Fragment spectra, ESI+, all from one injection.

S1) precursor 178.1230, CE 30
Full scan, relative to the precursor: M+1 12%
81.034	15 <C5H5O+ (C6H11N lost)>
88.022	1
96.081	3 <C6H10N+ (C5H6O lost)>
107.073	4 <C7H9N+•>
119.049	1 <C8H7O+ (C3H9N lost)>
120.081	1 <C8H10N+ (C3H6O lost)>
121.089	5 <C8H11N+•>
135.105	3 <C9H13N+•>
178.123	100 <precursor>
ID: Composition C11H16NO+; not identified further. Estimated probability 0.97. Retention 2.8 min.

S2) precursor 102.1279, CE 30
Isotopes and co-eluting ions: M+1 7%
58.065	5 <C3H8N+ (C3H8 lost)>
60.081	38 <C3H10N+ (C3H6 lost)>
68.979	1
72.081	2 <C4H10N+ (C2H6 lost)>
74.060	1
74.096	11 <C4H12N+ (C2H4 lost)>
102.128	100 <precursor>
ID: Composition C6H16N+; not identified further. Estimated probability 1.00. Retention 2.8 min.

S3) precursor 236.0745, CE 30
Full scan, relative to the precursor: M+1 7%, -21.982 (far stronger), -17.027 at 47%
141.001	14 <C6H5O2S+ (C6H9N lost)>
160.842	7
170.850	7
176.108	8 <C11H14NO+ (COS lost)>
190.087	27 <C11H12NO2+ (CH2S lost)>
218.083	14
219.048	100 <C12H11O2S+ (NH3 lost)>
ID: Composition C12H14NO2S+; not identified further. Estimated probability 0.91. Retention 2.8 min.

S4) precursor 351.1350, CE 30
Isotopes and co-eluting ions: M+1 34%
119.050	4
147.044	100 <C9H7O2+>
159.093	2
271.144	8
ID: Ion C20H19N2O4+, likely [M+H]+ of C20H18N2O4; structure open. Estimated probability 1.00. Retention 2.8 min.
Chance of each structure for C20H18N2O4 [M+H]+: O=C(C=Cc1ccc(O)cc1)NC(Cc1c[nH]c2ccccc12)C(=O)O 0.38 | other 0.62

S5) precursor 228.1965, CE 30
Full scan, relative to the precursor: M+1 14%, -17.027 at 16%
55.055	9 <C4H7+ (C9H19NO2 lost)>
67.055	30 <C5H7+ (C8H19NO2 lost)>
69.070	19 <C5H9+ (C8H17NO2 lost)>
71.049	7 <C4H7O+ (C9H19NO lost)>
81.070	34 <C6H9+ (C7H17NO2 lost)>
83.086	59 <C6H11+ (C7H15NO2 lost)>
85.065	6 <C5H9O+ (C8H17NO lost)>
95.086	100 <C7H11+ (C6H15NO2 lost)>
97.101	35 <C7H13+ (C6H13NO2 lost)>
109.102	67 <C8H13+ (C5H13NO2 lost)>
119.086	17 <C9H11+ (C4H15NO2 lost)>
133.102	20 <C10H13+ (C3H13NO2 lost)>
137.097	7
141.001	23
147.117	19 <C11H15+ (C2H11NO2 lost)>
151.149	8 <C11H19+ (C2H7NO2 lost)>
175.149	66 <C13H19+ (2 H2O + NH3 lost)>
186.092	27
193.159	52 <C13H21O+ (H2O + NH3 lost)>
211.108	7
211.171	14 <C13H23O2+ (NH3 lost)>
228.196	19 <precursor>
ID: Composition C13H26NO2+; not identified further. Estimated probability 1.00. Retention 2.7 min.

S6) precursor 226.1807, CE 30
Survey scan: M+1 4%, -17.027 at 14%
55.055	9 <C4H7+ (C9H17NO2 lost)>
67.054	33 <C5H7+ (C8H17NO2 lost)>
69.070	12 <C5H9+ (C8H15NO2 lost)>
79.054	11 <C6H7+ (C7H17NO2 lost)>
81.070	83 <C6H9+ (C7H15NO2 lost)>
83.086	26 <C6H11+ (C7H13NO2 lost)>
93.070	27 <C7H9+ (C6H15NO2 lost)>
95.086	70 <C7H11+ (C6H13NO2 lost)>
97.065	11 <C6H9O+ (C7H15NO lost)>
107.086	54 <C8H11+ (C5H13NO2 lost)>
109.101	12 <C8H13+ (C5H11NO2 lost)>
121.101	23 <C9H13+ (C4H11NO2 lost)>
131.086	31 <C10H11+ (C3H13NO2 lost)>
147.117	10 <C11H15+ (C2H9NO2 lost)>
149.133	27 <C11H17+ (C2H7NO2 lost)>
163.148	43 <C12H19+ (CH5NO2 lost)>
173.133	90 <C13H17+ (2 H2O + NH3 lost)>
180.102	30
180.175	36 <C12H22N+ (CH2O2 lost)>
191.143	30 <C13H19O+ (H2O + NH3 lost)>
209.154	24 <C13H21O2+ (NH3 lost)>
226.180	100 <precursor>
ID: Composition C13H24NO2+; not identified further. Estimated probability 0.99. Retention 2.7 min.

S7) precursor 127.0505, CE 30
51.976	2
69.000	2
72.072	2
81.979	2
84.044	11 <C4H6NO+ (HNCO lost)>
109.040	11 <C5H5N2O+ (H2O lost)>
110.024	27 <C5H4NO2+ (NH3 lost)>
127.050	100 <precursor>
ID: Ion C5H7N2O2+, likely [M+H]+ of C5H6N2O2; structure open. Estimated probability 0.99. Retention 2.8 min.
Chance of each structure for C5H6N2O2 [M+H]+: Thymine, Cc1cnc(O)nc1O 0.32 | 6-methyl-1H-pyrimidine-2,4-dione, Cc1cc(=O)[nH]c(=O)[nH]1 0.07 | other 0.61

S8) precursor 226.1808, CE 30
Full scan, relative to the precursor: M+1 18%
67.055	37 <C5H7+ (C8H17NO2 lost)>
69.070	10 <C5H9+ (C8H15NO2 lost)>
81.070	85 <C6H9+ (C7H15NO2 lost)>
83.086	25 <C6H11+ (C7H13NO2 lost)>
93.070	45 <C7H9+ (C6H15NO2 lost)>
95.086	89 <C7H11+ (C6H13NO2 lost)>
97.065	12 <C6H9O+ (C7H15NO lost)>
105.071	8 <C8H9+ (C5H15NO2 lost)>
107.086	46 <C8H11+ (C5H13NO2 lost)>
111.081	9 <C7H11O+ (C6H13NO lost)>
121.101	29 <C9H13+ (C4H11NO2 lost)>
128.107	8 <C7H14NO+ (C6H10O lost)>
131.086	30 <C10H11+ (C3H13NO2 lost)>
149.133	26 <C11H17+ (C2H7NO2 lost)>
163.148	47 <C12H19+ (CH5NO2 lost)>
173.133	82 <C13H17+ (2 H2O + NH3 lost)>
180.102	10
180.175	37 <C12H22N+ (CH2O2 lost)>
191.144	22 <C13H19O+ (H2O + NH3 lost)>
208.099	12
209.154	23 <C13H21O2+ (NH3 lost)>
226.181	100 <precursor>
ID: Composition C13H24NO2+; not identified further. Estimated probability 0.99. Retention 2.7 min.

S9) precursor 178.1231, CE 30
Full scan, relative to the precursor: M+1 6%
88.022	1
119.050	1 <C8H7O+ (C3H9N lost)>
120.081	5 <C8H10N+ (C3H6O lost)>
121.089	3 <C8H11N+•>
135.105	10 <C9H13N+•>
150.092	1 <C9H12NO+ (C2H4 lost)>
178.123	100 <precursor>
ID: Composition C11H16NO+; not identified further. Estimated probability 1.00. Retention 2.7 min.
Chance of each structure: dimethyl-(2-oxopropyl)-phenylazanium, CC(=O)C[N+](C)(C)c1ccccc1 as [M]+ 0.36 | (4-acetylphenyl)-trimethylazanium, CC(=O)c1ccc([N+](C)(C)C)cc1 as [M]+ 0.15 | (3-acetylphenyl)-trimethylazanium, CC(=O)c1cccc([N+](C)(C)C)c1 as [M]+ 0.05 | CC(=O)c1c(C)c(C)n2c1CCC2 as [M+H]+ 0.03 | other 0.41

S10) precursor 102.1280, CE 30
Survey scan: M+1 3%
56.050	1
58.066	4 <C3H8N+ (C3H8 lost)>
60.081	37 <C3H10N+ (C3H6 lost)>
72.081	2 <C4H10N+ (C2H6 lost)>
74.024	1
74.060	4
74.097	11 <C4H12N+ (C2H4 lost)>
102.128	100 <precursor>
ID: Composition C6H16N+; not identified further. Likely class: Organonitrogen compounds. Estimated probability 1.00. Retention 2.7 min.

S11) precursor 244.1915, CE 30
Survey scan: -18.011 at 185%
69.070	8 <C5H9+ (C8H17NO3 lost)>
79.055	8 <C6H7+ (C7H19NO3 lost)>
81.070	17 <C6H9+ (C7H17NO3 lost)>
83.086	16 <C6H11+ (C7H15NO3 lost)>
97.101	42 <C7H13+ (C6H13NO3 lost)>
107.086	11 <C8H11+ (C5H15NO3 lost)>
163.149	39 <C12H19+ (CH7NO3 lost)>
180.176	14 <C12H22N+ (CH2O2 + H2O lost)>
181.159	33 <C12H21O+ (CH5NO2 lost)>
226.108	11
226.181	100 <C13H24NO2+ (H2O lost)>
ID: Ion C13H26NO3+, likely [M+H]+ of C13H25NO3; structure open. Likely class: Fatty Acyls. Estimated probability 0.95. Retention 2.8 min.
Chance of each structure for C13H25NO3 [M+H]+: 12-formamidododecanoic acid, O=CNCCCCCCCCCCCC(=O)O 0.16 | N-Undecanoylglycine, CCCCCCCCCCC(=O)NCC(=O)O 0.09 | 13-amino-13-oxotridecanoic acid, NC(=O)CCCCCCCCCCCC(=O)O (in silico) 0.03 | other 0.72

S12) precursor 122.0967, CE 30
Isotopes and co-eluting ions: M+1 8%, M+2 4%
79.054	1 <C6H7+ (C2H5N lost)>
81.070	1 <C6H9+ (C2H3N lost)>
107.074	1 <C7H9N+•>
122.097	100 <precursor>
ID: Composition C8H12N+; not identified further. Estimated probability 1.00. Retention 2.7 min.

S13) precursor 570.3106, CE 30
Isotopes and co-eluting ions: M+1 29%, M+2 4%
70.065	12 <C4H8N+>
100.076	3
121.065	7 <C8H9O+>
161.097	2
161.133	15 <C12H17+>
165.092	3
255.211	25 <C19H27+>
273.223	6 <C19H29O+>
353.179	30 <C19H29O4S+>
365.284	7 <C26H37O+>
383.296	5 <C26H39O2+ (C3H9NO6S lost)>
394.312	19 <C27H40NO+ (C2H8O7S lost)>
412.322	73 <C27H42NO2+ (C2H6O6S lost)>
430.333	34 <C27H44NO3+ (C2H4O5S lost)>
454.334	10
463.252	16 <C26H39O5S+ (C3H9NO3 lost)>
472.339	13
490.351	4
492.279	16 <C27H42NO5S+ (C2H6O3 lost)>
510.289	89 <C27H44NO6S+ (C2H4O2 lost)>
552.301	8 <C29H46NO7S+ (H2O lost)>
570.311	100 <precursor>
ID: Ion C29H48NO8S+, likely [M+H]+ of C29H47NO8S; structure open. Estimated probability 0.96. Retention 2.8 min.

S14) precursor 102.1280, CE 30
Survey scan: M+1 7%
58.065	5 <C3H8N+ (C3H8 lost)>
60.081	36 <C3H10N+ (C3H6 lost)>
72.081	1
74.060	2
74.097	13 <C4H12N+ (C2H4 lost)>
79.016	1
102.128	100 <precursor>
ID: Composition C6H16N+; not identified further. Likely class: Organonitrogen compounds. Estimated probability 1.00. Retention 2.8 min.

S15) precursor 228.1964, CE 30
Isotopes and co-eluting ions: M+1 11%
55.055	22 <C4H7+ (C9H19NO2 lost)>
67.054	26 <C5H7+ (C8H19NO2 lost)>
69.070	17 <C5H9+ (C8H17NO2 lost)>
81.070	40 <C6H9+ (C7H17NO2 lost)>
83.086	40 <C6H11+ (C7H15NO2 lost)>
95.086	100 <C7H11+ (C6H15NO2 lost)>
97.065	8 <C6H9O+ (C7H17NO lost)>
97.101	32 <C7H13+ (C6H13NO2 lost)>
109.101	69 <C8H13+ (C5H13NO2 lost)>
111.080	7 <C7H11O+ (C6H15NO lost)>
119.086	8 <C9H11+ (C4H15NO2 lost)>
133.102	8 <C10H13+ (C3H13NO2 lost)>
137.096	9
141.000	21
147.117	7 <C11H15+ (C2H11NO2 lost)>
151.148	9 <C11H19+ (C2H7NO2 lost)>
170.027	8
175.149	78 <C13H19+ (2 H2O + NH3 lost)>
193.159	38 <C13H21O+ (H2O + NH3 lost)>
211.108	14
211.168	6
228.197	19 <precursor>
ID: Composition C13H26NO2+; not identified further. Estimated probability 1.00. Retention 2.8 min.

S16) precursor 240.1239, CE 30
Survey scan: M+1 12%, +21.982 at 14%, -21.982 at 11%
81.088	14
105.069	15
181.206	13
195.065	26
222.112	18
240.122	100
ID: Not annotated. Retention 2.7 min.

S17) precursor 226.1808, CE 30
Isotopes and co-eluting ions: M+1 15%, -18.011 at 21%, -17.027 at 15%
67.055	33 <C5H7+ (C8H17NO2 lost)>
69.070	15 <C5H9+ (C8H15NO2 lost)>
81.070	98 <C6H9+ (C7H15NO2 lost)>
83.086	34 <C6H11+ (C7H13NO2 lost)>
86.097	9 <C5H12N+ (C8H12O2 lost)>
93.070	46 <C7H9+ (C6H15NO2 lost)>
95.086	73 <C7H11+ (C6H13NO2 lost)>
97.065	12 <C6H9O+ (C7H15NO lost)>
107.086	58 <C8H11+ (C5H13NO2 lost)>
109.102	12 <C8H13+ (C5H11NO2 lost)>
111.081	10 <C7H11O+ (C6H13NO lost)>
121.101	23 <C9H13+ (C4H11NO2 lost)>
131.086	37 <C10H11+ (C3H13NO2 lost)>
149.134	20
163.148	51 <C12H19+ (CH5NO2 lost)>
173.133	87 <C13H17+ (2 H2O + NH3 lost)>
180.103	30
180.174	46 <C12H22N+ (CH2O2 lost)>
191.144	10 <C13H19O+ (H2O + NH3 lost)>
208.097	13
209.154	36 <C13H21O2+ (NH3 lost)>
226.181	100 <precursor>
ID: Composition C13H24NO2+; not identified further. Estimated probability 0.99. Retention 2.8 min.

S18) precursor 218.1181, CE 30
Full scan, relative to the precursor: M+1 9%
95.049	1 <C6H7O+ (C7H9NO lost)>
144.000	1
145.001	1
146.097	3 <C10H12N+ (C3H4O2 lost)>
147.104	2 <C10H13N+•>
161.027	1
162.028	1
203.094	2 <C12H13NO2+•>
218.118	100 <precursor>
ID: Best ion formula, uncertain: C13H16NO2+. Estimated probability 0.51. Retention 2.8 min.

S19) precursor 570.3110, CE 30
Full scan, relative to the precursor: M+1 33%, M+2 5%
70.065	12 <C4H8N+>
100.076	3
121.065	7 <C8H9O+>
161.097	5 <C11H13O+>
161.133	18 <C12H17+>
165.092	4 <C10H13O2+>
255.211	26 <C19H27+>
273.222	7 <C19H29O+>
353.179	27 <C19H29O4S+>
365.284	9 <C26H37O+>
383.294	6
394.311	19 <C27H40NO+ (C2H8O7S lost)>
412.322	72 <C27H42NO2+ (C2H6O6S lost)>
430.332	30 <C27H44NO3+ (C2H4O5S lost)>
454.332	8
463.252	18 <C26H39O5S+ (C3H9NO3 lost)>
472.343	12 <C29H46NO4+ (H2O4S lost)>
490.350	6
492.279	14 <C27H42NO5S+ (C2H6O3 lost)>
510.289	85 <C27H44NO6S+ (C2H4O2 lost)>
552.300	9 <C29H46NO7S+ (H2O lost)>
570.311	100 <precursor>
ID: Ion C29H48NO8S+, likely [M+H]+ of C29H47NO8S; structure open. Estimated probability 0.96. Retention 2.7 min.

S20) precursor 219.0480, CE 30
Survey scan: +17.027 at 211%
53.039	20 <C4H5+ (C8H6O2S lost)>
77.039	2
89.060	5
95.049	69 <C6H7O+ (C6H4OS lost)>
105.045	21
141.001	100 <C6H5O2S+ (C6H6 lost)>
191.082	8
219.048	97 <precursor>
ID: Ion C12H11O2S+, likely [M+H]+ of C12H10O2S; structure open. Estimated probability 1.00. Retention 2.8 min.
Chance of each structure for C12H10O2S [M+H]+: Diphenylsulfone, O=S(=O)(c1ccccc1)c1ccccc1 0.45 | other 0.55

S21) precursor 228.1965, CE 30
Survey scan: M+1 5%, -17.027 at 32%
55.054	17 <C4H7+ (C9H19NO2 lost)>
67.054	18 <C5H7+ (C8H19NO2 lost)>
69.070	15 <C5H9+ (C8H17NO2 lost)>
71.049	7 <C4H7O+ (C9H19NO lost)>
81.070	35 <C6H9+ (C7H17NO2 lost)>
83.086	41 <C6H11+ (C7H15NO2 lost)>
95.086	100 <C7H11+ (C6H15NO2 lost)>
97.101	31 <C7H13+ (C6H13NO2 lost)>
109.102	65 <C8H13+ (C5H13NO2 lost)>
119.086	14 <C9H11+ (C4H15NO2 lost)>
123.117	8 <C9H15+ (C4H11NO2 lost)>
133.101	18 <C10H13+ (C3H13NO2 lost)>
137.097	7
141.001	23
149.132	7 <C11H17+ (C2H9NO2 lost)>
151.148	9 <C11H19+ (C2H7NO2 lost)>
175.149	67 <C13H19+ (2 H2O + NH3 lost)>
186.092	45
193.160	36 <C13H21O+ (H2O + NH3 lost)>
211.109	7
211.170	17 <C13H23O2+ (NH3 lost)>
228.196	16 <precursor>
ID: Composition C13H26NO2+; not identified further. Likely class: Fatty Acyls. Estimated probability 1.00. Retention 2.7 min.

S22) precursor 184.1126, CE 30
72.081	4
81.033	2
97.928	2
105.070	100 <C8H9+ (C5H5N lost)>
113.107	11
124.076	4
139.124	3
184.113	80 <precursor>
ID: Ion C13H14N+, likely [M]+ of C13H14N; structure open. Estimated probability 0.97. Retention 2.7 min.
Chance of each structure for C13H14N [M]+: 1-[(3-methylphenyl)methyl]pyridin-1-ium, Cc1cccc(C[n+]2ccccc2)c1 0.18 | 1-(2-phenylethyl)pyridin-1-ium, c1ccc(CC[n+]2ccccc2)cc1 0.14 | 1-[(2-methylphenyl)methyl]pyridin-1-ium, Cc1ccccc1C[n+]1ccccc1 0.08 | other 0.60

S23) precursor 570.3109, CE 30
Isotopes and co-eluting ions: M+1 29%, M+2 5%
70.065	13 <C4H8N+>
100.076	4 <C5H10NO+>
121.065	6 <C8H9O+>
161.097	5 <C11H13O+>
161.133	20 <C12H17+>
165.091	5 <C10H13O2+>
255.211	27 <C19H27+>
273.223	7 <C19H29O+>
353.179	30 <C19H29O4S+>
365.285	10 <C26H37O+>
383.296	6 <C26H39O2+ (C3H9NO6S lost)>
394.311	22 <C27H40NO+ (C2H8O7S lost)>
412.322	75 <C27H42NO2+ (C2H6O6S lost)>
430.332	32 <C27H44NO3+ (C2H4O5S lost)>
454.332	10
463.252	18 <C26H39O5S+ (C3H9NO3 lost)>
472.343	14 <C29H46NO4+ (H2O4S lost)>
490.354	6 <C29H48NO5+ (SO3 lost)>
492.279	14 <C27H42NO5S+ (C2H6O3 lost)>
510.289	83 <C27H44NO6S+ (C2H4O2 lost)>
552.300	8 <C29H46NO7S+ (H2O lost)>
570.311	100 <precursor>
ID: Ion C29H48NO8S+, likely [M+H]+ of C29H47NO8S; structure open. Estimated probability 0.96. Retention 2.8 min.

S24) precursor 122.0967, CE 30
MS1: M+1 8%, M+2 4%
79.054	1 <C6H7+ (C2H5N lost)>
81.070	1 <C6H9+ (C2H3N lost)>
107.073	1 <C7H9N+•>
122.097	100 <precursor>
ID: Composition C8H12N+; not identified further. Estimated probability 1.00. Retention 2.8 min.

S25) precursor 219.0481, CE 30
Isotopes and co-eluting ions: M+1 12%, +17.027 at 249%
53.039	14 <C4H5+ (C8H6O2S lost)>
57.070	2
77.039	3
89.060	9
95.049	70 <C6H7O+ (C6H4OS lost)>
105.045	25
141.001	100 <C6H5O2S+ (C6H6 lost)>
219.048	94 <precursor>
ID: Composition C12H11O2S+; not identified further. Likely class: Benzene and substituted derivatives. Estimated probability 1.00. Retention 2.7 min.

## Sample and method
Species: Homo sapiens
MS platform: Thermo Q Exactive Plus Orbitrap
Method: HILIC, positive mode
Time: time point 15
Material: jejunum lumen supernatant
Sample: factor: Time point 15
Project: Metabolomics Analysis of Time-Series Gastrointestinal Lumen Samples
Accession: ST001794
